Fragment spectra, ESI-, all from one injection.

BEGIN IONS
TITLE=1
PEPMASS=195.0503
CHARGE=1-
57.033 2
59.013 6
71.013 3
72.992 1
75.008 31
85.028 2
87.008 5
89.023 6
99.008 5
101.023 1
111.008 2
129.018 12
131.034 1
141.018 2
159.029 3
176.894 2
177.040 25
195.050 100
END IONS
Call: [M-H]- of C6H12O7. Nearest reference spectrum Gluconic acid, O=C(O)C(O)C(O)C(O)C(O)CO; the fit is partial, so an isomer is as likely. Class: Organooxygen compounds. Retention time: 10.1 min. Collision energy 30.
Annotated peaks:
57.033 C3H5O-
59.013 C2H3O2-
71.013 C3H3O2-
72.992 C2HO3-
75.008 C2H3O3-
85.028 C4H5O2-
87.008 C3H3O3-
89.023 C3H5O3-
99.008 C4H3O3- loss of C2H8O4
101.023 C4H5O3- loss of C2H6O4
111.008 C5H3O3- loss of CH8O4
129.018 C5H5O4- loss of CH6O3
141.018 C6H5O4- loss of 3 H2O
159.029 C6H7O5- loss of 2 H2O
177.040 C6H9O6- loss of H2O
195.050 C6H11O7- (precursor)

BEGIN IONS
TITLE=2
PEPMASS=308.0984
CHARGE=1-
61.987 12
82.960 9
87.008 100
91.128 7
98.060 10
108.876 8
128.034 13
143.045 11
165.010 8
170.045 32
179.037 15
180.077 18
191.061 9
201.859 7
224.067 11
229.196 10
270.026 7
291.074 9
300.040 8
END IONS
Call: Ion formula C11H18NO9-; adduct and structure open. Estimated probability 0.96. Retention time: 10.0 min. Collision energy 30.
Annotated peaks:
87.008 C3H3O3-
98.060 C5H8NO-
128.034 C5H6NO3-
170.045 C7H8NO4-

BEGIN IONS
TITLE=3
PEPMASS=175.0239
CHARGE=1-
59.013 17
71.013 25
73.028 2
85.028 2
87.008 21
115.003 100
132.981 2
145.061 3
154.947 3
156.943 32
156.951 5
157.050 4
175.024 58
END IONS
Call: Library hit: Ascorbic acid; C6H8O6; [M-H]-; O=C1OC(C(O)CO)C(O)=C1O. The isomer OCC(O)c1oc(O)c(O)c1O fits about as well. Retention time: 10.1 min. Collision energy 30.
Annotated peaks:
59.013 C2H3O2-
71.013 C3H3O2-
73.028 C3H5O2-
85.028 C4H5O2- loss of C2H2O4
87.008 C3H3O3- loss of C3H4O3
115.003 C4H3O4- loss of C2H4O2
175.024 C6H7O6- (precursor)

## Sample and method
Organism or sample type: Mus musculus
Instrument: Thermo Q Exactive HF-X Orbitrap
Genotype: wild type
Method: HILIC negative mode
Material: Liver
Extract: acetonitrile/methanol/water 4/4/2
Treatment: fed (control)
Data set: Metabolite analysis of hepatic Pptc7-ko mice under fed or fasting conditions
